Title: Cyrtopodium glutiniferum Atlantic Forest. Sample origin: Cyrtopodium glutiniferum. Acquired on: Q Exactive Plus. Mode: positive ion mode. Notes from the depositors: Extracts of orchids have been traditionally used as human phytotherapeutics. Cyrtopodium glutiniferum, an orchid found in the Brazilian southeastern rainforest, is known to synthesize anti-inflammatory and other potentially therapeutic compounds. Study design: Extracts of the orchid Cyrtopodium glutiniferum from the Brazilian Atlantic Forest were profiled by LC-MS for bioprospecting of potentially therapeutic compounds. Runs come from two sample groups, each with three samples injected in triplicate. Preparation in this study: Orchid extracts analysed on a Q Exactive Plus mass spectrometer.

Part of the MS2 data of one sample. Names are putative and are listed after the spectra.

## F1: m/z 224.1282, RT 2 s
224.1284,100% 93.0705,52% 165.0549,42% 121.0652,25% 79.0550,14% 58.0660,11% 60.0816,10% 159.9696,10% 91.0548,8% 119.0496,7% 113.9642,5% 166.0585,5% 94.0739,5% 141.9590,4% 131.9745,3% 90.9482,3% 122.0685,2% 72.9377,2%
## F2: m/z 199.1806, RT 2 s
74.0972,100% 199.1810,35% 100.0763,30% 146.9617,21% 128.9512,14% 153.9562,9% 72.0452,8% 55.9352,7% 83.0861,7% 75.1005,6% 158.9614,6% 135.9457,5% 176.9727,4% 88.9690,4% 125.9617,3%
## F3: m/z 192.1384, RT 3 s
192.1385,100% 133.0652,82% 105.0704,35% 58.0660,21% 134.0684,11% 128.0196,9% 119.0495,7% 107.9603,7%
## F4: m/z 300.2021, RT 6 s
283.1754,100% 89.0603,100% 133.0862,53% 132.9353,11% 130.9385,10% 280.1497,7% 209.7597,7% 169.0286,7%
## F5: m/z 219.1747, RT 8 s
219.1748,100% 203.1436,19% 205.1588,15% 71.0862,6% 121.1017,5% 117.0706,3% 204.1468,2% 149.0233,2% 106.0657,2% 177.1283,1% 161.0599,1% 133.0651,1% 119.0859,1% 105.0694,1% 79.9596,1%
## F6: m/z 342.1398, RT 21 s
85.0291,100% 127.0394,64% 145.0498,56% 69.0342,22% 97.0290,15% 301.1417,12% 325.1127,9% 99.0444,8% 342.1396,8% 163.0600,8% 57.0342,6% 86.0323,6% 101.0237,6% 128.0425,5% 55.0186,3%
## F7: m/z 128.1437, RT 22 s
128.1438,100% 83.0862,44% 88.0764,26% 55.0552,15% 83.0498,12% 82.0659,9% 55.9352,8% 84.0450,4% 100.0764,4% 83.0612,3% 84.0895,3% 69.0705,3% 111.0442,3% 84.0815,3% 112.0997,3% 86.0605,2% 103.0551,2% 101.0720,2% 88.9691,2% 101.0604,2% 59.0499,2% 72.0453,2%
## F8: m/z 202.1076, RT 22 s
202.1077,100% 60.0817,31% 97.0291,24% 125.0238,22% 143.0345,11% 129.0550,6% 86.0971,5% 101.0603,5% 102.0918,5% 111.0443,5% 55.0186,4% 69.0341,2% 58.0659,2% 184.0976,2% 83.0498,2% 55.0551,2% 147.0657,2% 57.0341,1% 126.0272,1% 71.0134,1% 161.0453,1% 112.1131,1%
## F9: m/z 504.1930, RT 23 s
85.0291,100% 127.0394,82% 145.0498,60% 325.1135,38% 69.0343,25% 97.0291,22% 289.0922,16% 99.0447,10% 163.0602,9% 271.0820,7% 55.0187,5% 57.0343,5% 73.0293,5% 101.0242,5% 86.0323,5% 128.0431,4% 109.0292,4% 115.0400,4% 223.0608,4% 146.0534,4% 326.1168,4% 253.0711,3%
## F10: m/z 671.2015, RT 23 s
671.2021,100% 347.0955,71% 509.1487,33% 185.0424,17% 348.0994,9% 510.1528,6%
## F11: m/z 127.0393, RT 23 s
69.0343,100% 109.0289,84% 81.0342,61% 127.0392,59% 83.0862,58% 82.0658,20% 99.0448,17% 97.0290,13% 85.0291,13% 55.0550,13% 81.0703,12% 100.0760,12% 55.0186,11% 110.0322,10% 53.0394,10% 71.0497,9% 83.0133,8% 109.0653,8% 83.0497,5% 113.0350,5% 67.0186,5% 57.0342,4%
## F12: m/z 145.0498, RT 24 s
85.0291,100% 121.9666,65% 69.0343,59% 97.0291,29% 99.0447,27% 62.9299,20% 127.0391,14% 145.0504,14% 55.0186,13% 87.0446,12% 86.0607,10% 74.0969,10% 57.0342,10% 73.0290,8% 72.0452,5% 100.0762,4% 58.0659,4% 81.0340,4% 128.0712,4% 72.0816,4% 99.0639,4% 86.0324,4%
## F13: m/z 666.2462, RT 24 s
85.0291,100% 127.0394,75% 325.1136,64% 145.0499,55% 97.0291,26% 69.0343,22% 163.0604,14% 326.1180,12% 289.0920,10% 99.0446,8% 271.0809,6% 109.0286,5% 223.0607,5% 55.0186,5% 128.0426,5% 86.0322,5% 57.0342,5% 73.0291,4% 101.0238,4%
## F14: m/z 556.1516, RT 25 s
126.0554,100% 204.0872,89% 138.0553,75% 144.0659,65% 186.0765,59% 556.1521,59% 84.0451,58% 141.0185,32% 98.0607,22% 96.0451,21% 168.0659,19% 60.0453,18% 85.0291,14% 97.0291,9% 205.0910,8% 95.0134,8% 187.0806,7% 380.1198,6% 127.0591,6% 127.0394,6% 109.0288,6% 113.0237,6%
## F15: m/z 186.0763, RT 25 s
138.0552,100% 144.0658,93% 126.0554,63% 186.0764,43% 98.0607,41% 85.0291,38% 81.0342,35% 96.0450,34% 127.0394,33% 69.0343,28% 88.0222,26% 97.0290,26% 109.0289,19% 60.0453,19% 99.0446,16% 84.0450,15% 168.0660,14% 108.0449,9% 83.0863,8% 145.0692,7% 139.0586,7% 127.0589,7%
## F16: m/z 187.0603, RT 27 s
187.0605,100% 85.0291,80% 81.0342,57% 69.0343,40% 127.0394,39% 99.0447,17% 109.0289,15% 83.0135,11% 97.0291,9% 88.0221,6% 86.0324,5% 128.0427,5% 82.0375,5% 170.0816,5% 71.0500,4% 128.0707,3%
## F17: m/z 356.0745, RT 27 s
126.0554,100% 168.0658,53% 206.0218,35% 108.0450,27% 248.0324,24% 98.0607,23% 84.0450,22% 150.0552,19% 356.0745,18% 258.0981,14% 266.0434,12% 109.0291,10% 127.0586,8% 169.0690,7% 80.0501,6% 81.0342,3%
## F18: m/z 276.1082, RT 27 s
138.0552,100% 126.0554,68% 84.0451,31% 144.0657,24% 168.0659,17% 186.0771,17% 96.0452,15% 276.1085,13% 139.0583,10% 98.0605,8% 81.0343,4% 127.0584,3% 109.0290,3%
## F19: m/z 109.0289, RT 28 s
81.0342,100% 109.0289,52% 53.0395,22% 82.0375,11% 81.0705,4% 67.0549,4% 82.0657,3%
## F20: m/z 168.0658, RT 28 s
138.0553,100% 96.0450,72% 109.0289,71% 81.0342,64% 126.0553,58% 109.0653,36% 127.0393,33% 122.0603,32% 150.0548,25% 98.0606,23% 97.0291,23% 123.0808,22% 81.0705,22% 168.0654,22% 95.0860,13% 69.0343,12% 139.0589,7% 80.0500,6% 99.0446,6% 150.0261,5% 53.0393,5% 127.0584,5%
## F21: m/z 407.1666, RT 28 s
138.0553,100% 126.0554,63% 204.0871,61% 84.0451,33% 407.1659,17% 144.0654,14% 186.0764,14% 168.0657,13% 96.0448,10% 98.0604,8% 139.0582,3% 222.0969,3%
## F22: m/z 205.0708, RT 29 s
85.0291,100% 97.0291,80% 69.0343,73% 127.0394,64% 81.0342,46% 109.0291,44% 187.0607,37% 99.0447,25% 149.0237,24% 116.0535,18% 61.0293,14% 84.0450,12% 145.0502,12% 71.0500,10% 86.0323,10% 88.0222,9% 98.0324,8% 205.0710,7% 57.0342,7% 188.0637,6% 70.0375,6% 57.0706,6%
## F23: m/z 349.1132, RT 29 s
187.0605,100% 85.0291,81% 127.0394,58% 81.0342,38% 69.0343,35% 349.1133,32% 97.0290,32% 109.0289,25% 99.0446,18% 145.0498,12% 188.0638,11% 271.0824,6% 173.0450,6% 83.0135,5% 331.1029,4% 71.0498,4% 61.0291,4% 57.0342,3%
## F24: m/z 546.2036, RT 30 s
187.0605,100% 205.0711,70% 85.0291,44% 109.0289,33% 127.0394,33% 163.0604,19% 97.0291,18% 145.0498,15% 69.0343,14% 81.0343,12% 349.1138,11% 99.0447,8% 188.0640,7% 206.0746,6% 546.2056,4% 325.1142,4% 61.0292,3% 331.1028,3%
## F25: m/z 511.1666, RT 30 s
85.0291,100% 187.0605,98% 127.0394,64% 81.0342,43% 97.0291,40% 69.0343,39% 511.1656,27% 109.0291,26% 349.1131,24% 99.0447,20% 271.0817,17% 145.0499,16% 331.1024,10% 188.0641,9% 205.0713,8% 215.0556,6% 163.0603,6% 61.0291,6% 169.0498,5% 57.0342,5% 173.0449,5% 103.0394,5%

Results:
F1 (224.1282): The ion is C12H18NO3+.
Peak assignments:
58.0660: C3H8N+
60.0816: C3H10N+
79.0550: C6H7+
91.0548: C7H7+
93.0705: C7H9+
119.0496: C8H7O+
121.0652: C8H9O+
165.0549: C9H9O3+ loss of C3H9N
224.1284: C12H18NO3+ precursor
Candidates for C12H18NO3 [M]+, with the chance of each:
tyrosine betaine, C[N+](C)(C)C(Cc1ccc(O)cc1)C(=O)O: 0.10
C[N+](C)(C)CC(OC(=O)O)c1ccccc1 (in silico): 0.05
other: 0.85
F2 (199.1806): C11H23N2O+; most likely C11H22N2O as [M+H]+. No structure assigned. Class: Organic carbonic acids and derivatives.
Peak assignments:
72.0452: C3H6NO+
74.0972: C4H12N+
83.0861: C6H11+
100.0763: C5H10NO+ loss of C6H13N
199.1810: C11H23N2O+ precursor
Candidates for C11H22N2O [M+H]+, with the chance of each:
3-cyclohexyl-1,1-diethylurea, CCN(CC)C(=O)NC1CCCCC1: 0.45
other: 0.55
F3 (192.1384): The ion is C12H18NO+.
Peak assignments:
58.0660: C3H8N+
105.0704: C8H9+ loss of C4H9NO
119.0495: C8H7O+ loss of C4H11N
133.0652: C9H9O+ loss of C3H9N
192.1385: C12H18NO+ precursor
Candidates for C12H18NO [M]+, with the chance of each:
(4-acetylphenyl)methyl-trimethylazanium, CC(=O)c1ccc(C[N+](C)(C)C)cc1: 0.30
other: 0.70
F4 (300.2021): Hexaethylene glycol, OCCOCCOCCOCCOCCOCCO or a close isomer (C12H26O7, [M+NH4]+). Class: Organooxygen compounds.
Peak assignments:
89.0603: C4H9O2+
133.0862: C6H13O3+
283.1754: C12H27O7+ loss of NH3
Candidates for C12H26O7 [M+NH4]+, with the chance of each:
Hexaethylene glycol, OCCOCCOCCOCCOCCOCCO: 0.46
other: 0.54
F5 (219.1747): The ion is C15H23O+.
Peak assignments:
71.0862: C5H11+
105.0694: C8H9+
117.0706: C9H9+
119.0859: C9H11+
121.1017: C9H13+ loss of C6H10O
133.0651: C9H9O+ loss of C6H14
177.1283: C12H17O+ loss of C3H6
203.1436: C14H19O+ loss of CH4
205.1588: C14H21O+ loss of CH2
219.1748: C15H23O+ precursor
F6 (342.1398): C12H24NO10+; most likely C12H20O10 as [M+NH4]+. No structure assigned.
Peak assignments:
57.0342: C3H5O+
69.0342: C4H5O+
85.0291: C4H5O2+
97.0290: C5H5O2+
99.0444: C5H7O2+
101.0237: C4H5O3+
127.0394: C6H7O3+
145.0498: C6H9O4+
163.0600: C6H11O5+
342.1396: C12H24NO10+ precursor
Candidates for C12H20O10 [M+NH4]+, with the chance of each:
bis-fructose 2',1:2,1'-dianhydride, OCC1OC2(COC3(CO2)OC(CO)C(O)C3O)C(O)C1O: 0.11
OCC1OC(O)C(O)C(O)C1OC1OC2COC(C2O)C1O: 0.10
OCC1OC2OCC3(OCC(O)C(O)C3O)OC2C(O)C1O: 0.10
OCC1OC2OC3C(OC(CO)C(O)C3O)OC2C(O)C1O: 0.10
OCC1OC2OCC3(OC(CO)C(O)C3O)OC2C(O)C1O: 0.09
other: 0.50
F7 (128.1437): The ion is C8H18N+.
Peak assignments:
55.0552: C4H7+ loss of C4H11N
69.0705: C5H9+ loss of C3H9N
83.0862: C6H11+ loss of C2H7N
84.0815: C5H10N+ loss of C3H8
128.1438: C8H18N+ precursor
F8 (202.1076): The ion is C9H16NO4+.
Peak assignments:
55.0186: C3H3O+
55.0551: C4H7+
57.0341: C3H5O+
58.0659: C3H8N+
60.0817: C3H10N+
69.0341: C4H5O+
71.0134: C3H3O2+
83.0498: C5H7O+
86.0971: C5H12N+
97.0291: C5H5O2+
101.0603: C5H9O2+
102.0918: C5H12NO+
111.0443: C6H7O2+ loss of C3H9NO2
112.1131: C7H14N+ loss of C2H2O4
125.0238: C6H5O3+ loss of C3H11NO
129.0550: C6H9O3+ loss of C3H7NO
143.0345: C6H7O4+ loss of C3H9N
147.0657: C6H11O4+ loss of C3H5N
184.0976: C9H14NO3+ loss of H2O
202.1077: C9H16NO4+ precursor
F9 (504.1930): C18H34NO15+; most likely C18H30O15 as [M+NH4]+. No structure assigned. Class: Organooxygen compounds.
Peak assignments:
55.0187: C3H3O+
57.0343: C3H5O+
69.0343: C4H5O+
73.0293: C3H5O2+
85.0291: C4H5O2+
97.0291: C5H5O2+
99.0447: C5H7O2+
101.0242: C4H5O3+
109.0292: C6H5O2+
115.0400: C5H7O3+
127.0394: C6H7O3+
145.0498: C6H9O4+
163.0602: C6H11O5+
271.0820: C12H15O7+
325.1135: C12H21O10+
F10 (671.2015): The ion is C24H40NaO20+.
Peak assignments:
185.0424: C6H10NaO5+
347.0955: C12H20NaO10+
509.1487: C18H30NaO15+
671.2021: C24H40NaO20+ precursor
F11 (127.0393): The ion is C6H7O3+. May be an in-source fragment.
Peak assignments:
53.0394: C4H5+ loss of C2H2O3
55.0186: C3H3O+ loss of C3H4O2
55.0550: C4H7+ loss of C2O3
67.0186: C4H3O+ loss of C2H4O2
69.0343: C4H5O+ loss of C2H2O2
71.0497: C4H7O+ loss of C2O2
81.0342: C5H5O+ loss of CH2O2
83.0133: C4H3O2+ loss of C2H4O
83.0497: C5H7O+ loss of CO2
85.0291: C4H5O2+ loss of C2H2O
97.0290: C5H5O2+ loss of CH2O
99.0448: C5H7O2+ loss of CO
109.0289: C6H5O2+ loss of H2O
127.0392: C6H7O3+ precursor
F12 (145.0498): The ion is C6H9O4+. May be an in-source fragment.
Peak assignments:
55.0186: C3H3O+ loss of C3H6O3
57.0342: C3H5O+ loss of C3H4O3
69.0343: C4H5O+ loss of C2H4O3
73.0290: C3H5O2+ loss of C3H4O2
81.0340: C5H5O+ loss of CH2O2 + H2O
85.0291: C4H5O2+ loss of C2H4O2
87.0446: C4H7O2+ loss of C2H2O2
97.0291: C5H5O2+ loss of CH4O2
99.0447: C5H7O2+ loss of CH2O2
127.0391: C6H7O3+ loss of H2O
145.0504: C6H9O4+ precursor
F13 (666.2462): The ion is C24H44NO20+. Class: Organooxygen compounds.
Peak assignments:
55.0186: C3H3O+
57.0342: C3H5O+
69.0343: C4H5O+
73.0291: C3H5O2+
85.0291: C4H5O2+
97.0291: C5H5O2+
99.0446: C5H7O2+
101.0238: C4H5O3+
109.0286: C6H5O2+
127.0394: C6H7O3+
145.0499: C6H9O4+
163.0604: C6H11O5+
223.0607: C11H11O5+
289.0920: C12H17O8+
325.1136: C12H21O10+
F14 (556.1516): The ion is C20H30NO17+. Class: Organooxygen compounds.
Peak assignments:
60.0453: C2H6NO+
84.0451: C4H6NO+
85.0291: C4H5O2+
95.0134: C5H3O2+
96.0451: C5H6NO+
97.0291: C5H5O2+
98.0607: C5H8NO+
109.0288: C6H5O2+
113.0237: C5H5O3+
126.0554: C6H8NO2+
127.0394: C6H7O3+
138.0553: C7H8NO2+
141.0185: C6H5O4+
144.0659: C6H10NO3+
168.0659: C8H10NO3+
186.0765: C8H12NO4+
204.0872: C8H14NO5+
380.1198: C14H22NO11+
556.1521: C20H30NO17+ precursor
F15 (186.0763): The ion is C8H12NO4+. Class: Organooxygen compounds. May be an in-source fragment of F14.
Peak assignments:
60.0453: C2H6NO+
69.0343: C4H5O+
81.0342: C5H5O+
83.0863: C6H11+
84.0450: C4H6NO+
85.0291: C4H5O2+
96.0450: C5H6NO+ loss of C3H6O3
97.0290: C5H5O2+ loss of C3H7NO2
98.0607: C5H8NO+ loss of C3H4O3
99.0446: C5H7O2+ loss of C3H5NO2
108.0449: C6H6NO+ loss of C2H6O3
109.0289: C6H5O2+ loss of C2H7NO2
126.0554: C6H8NO2+ loss of C2H4O2
127.0394: C6H7O3+ loss of C2H5NO
138.0552: C7H8NO2+ loss of CH4O2
144.0658: C6H10NO3+ loss of C2H2O
168.0660: C8H10NO3+ loss of H2O
186.0764: C8H12NO4+ precursor
F16 (187.0603): The ion is C8H11O5+.
Peak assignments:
69.0343: C4H5O+
71.0500: C4H7O+
81.0342: C5H5O+
83.0135: C4H3O2+
85.0291: C4H5O2+
97.0291: C5H5O2+ loss of C3H6O3
99.0447: C5H7O2+ loss of C3H4O3
109.0289: C6H5O2+ loss of C2H6O3
127.0394: C6H7O3+ loss of C2H4O2
187.0605: C8H11O5+ precursor
Candidates, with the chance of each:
CC(=O)OC1C2OCC(O2)C(O)C1O as [M+H-H2O]+: 0.15
CC(=O)OC1C(O)C2COC(O2)C1O as [M+H-H2O]+: 0.12
CC(=O)OC1C2OCC(O2)C2OC21 as [M+H]+: 0.03
other: 0.70
F17 (356.0745): The ion is C11H19NO10P+. Class: Organooxygen compounds.
Peak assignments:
80.0501: C5H6N+
84.0450: C4H6NO+
98.0607: C5H8NO+
108.0450: C6H6NO+
109.0291: C6H5O2+
126.0554: C6H8NO2+
150.0552: C8H8NO2+
168.0658: C8H10NO3+
206.0218: C6H9NO5P+
248.0324: C8H11NO6P+
258.0981: C11H16NO6+ loss of H3PO4
266.0434: C8H13NO7P+ loss of C3H6O3
356.0745: C11H19NO10P+ precursor
F18 (276.1082): The ion is C11H18NO7+. Class: Organooxygen compounds.
Peak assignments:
84.0451: C4H6NO+
96.0452: C5H6NO+
98.0605: C5H8NO+
126.0554: C6H8NO2+
138.0552: C7H8NO2+
144.0657: C6H10NO3+
168.0659: C8H10NO3+
186.0771: C8H12NO4+ loss of C3H6O3
276.1085: C11H18NO7+ precursor
F19 (109.0289): The ion is C6H5O2+. May be an in-source fragment.
Peak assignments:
53.0395: C4H5+ loss of C2O2
81.0342: C5H5O+ loss of CO
109.0289: C6H5O2+ precursor
F20 (168.0658): The ion is C8H10NO3+. May be an in-source fragment. May be an in-source fragment of F14.
Peak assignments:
53.0393: C4H5+
69.0343: C4H5O+ loss of C4H5NO2
80.0500: C5H6N+ loss of C3H4O3
81.0342: C5H5O+ loss of C3H5NO2
81.0705: C6H9+ loss of C2HNO3
96.0450: C5H6NO+ loss of C3H4O2
97.0291: C5H5O2+ loss of C3H5NO
98.0606: C5H8NO+ loss of C3H2O2
99.0446: C5H7O2+ loss of C3H3NO
109.0289: C6H5O2+ loss of C2H5NO
109.0653: C7H9O+ loss of CHNO2
122.0603: C7H8NO+ loss of CH2O2
126.0553: C6H8NO2+ loss of C2H2O
127.0393: C6H7O3+ loss of C2H3N
138.0553: C7H8NO2+ loss of CH2O
150.0548: C8H8NO2+ loss of H2O
168.0654: C8H10NO3+ precursor
F21 (407.1666): The ion is C16H27N2O10+. Class: Organooxygen compounds.
Peak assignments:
84.0451: C4H6NO+
96.0448: C5H6NO+
98.0604: C5H8NO+
126.0554: C6H8NO2+
138.0553: C7H8NO2+
144.0654: C6H10NO3+
168.0657: C8H10NO3+
186.0764: C8H12NO4+
204.0871: C8H14NO5+
407.1659: C16H27N2O10+ precursor
F22 (205.0708): The ion is C8H13O6+. May be an in-source fragment of F24.
Peak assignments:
57.0342: C3H5O+
57.0706: C4H9+
61.0293: C2H5O2+
69.0343: C4H5O+
71.0500: C4H7O+
81.0342: C5H5O+
85.0291: C4H5O2+
97.0291: C5H5O2+
99.0447: C5H7O2+
109.0291: C6H5O2+ loss of C2H8O4
127.0394: C6H7O3+ loss of C2H6O3
145.0502: C6H9O4+ loss of C2H4O2
187.0607: C8H11O5+ loss of H2O
205.0710: C8H13O6+ precursor
F23 (349.1132): The ion is C14H21O10+. May be an in-source fragment of F25.
Peak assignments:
69.0343: C4H5O+
71.0498: C4H7O+
81.0342: C5H5O+
83.0135: C4H3O2+
85.0291: C4H5O2+
97.0290: C5H5O2+
99.0446: C5H7O2+
109.0289: C6H5O2+
127.0394: C6H7O3+
145.0498: C6H9O4+
173.0450: C7H9O5+
187.0605: C8H11O5+
271.0824: C12H15O7+ loss of C2H6O3
331.1029: C14H19O9+ loss of H2O
349.1133: C14H21O10+ precursor
F24 (546.2036): C20H36NO16+; most likely C20H32O16 as [M+NH4]+. No structure assigned.
Peak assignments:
69.0343: C4H5O+
81.0343: C5H5O+
85.0291: C4H5O2+
97.0291: C5H5O2+
99.0447: C5H7O2+
109.0289: C6H5O2+
127.0394: C6H7O3+
145.0498: C6H9O4+
163.0604: C6H11O5+
187.0605: C8H11O5+
205.0711: C8H13O6+
349.1138: C14H21O10+
546.2056: C20H36NO16+ precursor
F25 (511.1666): The ion is C20H31O15+.
Peak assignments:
57.0342: C3H5O+
61.0291: C2H5O2+
69.0343: C4H5O+
81.0342: C5H5O+
85.0291: C4H5O2+
97.0291: C5H5O2+
99.0447: C5H7O2+
103.0394: C4H7O3+
109.0291: C6H5O2+
127.0394: C6H7O3+
145.0499: C6H9O4+
163.0603: C6H11O5+
169.0498: C8H9O4+
173.0449: C7H9O5+
187.0605: C8H11O5+
205.0713: C8H13O6+
215.0556: C9H11O6+
271.0817: C12H15O7+
511.1656: C20H31O15+ precursor
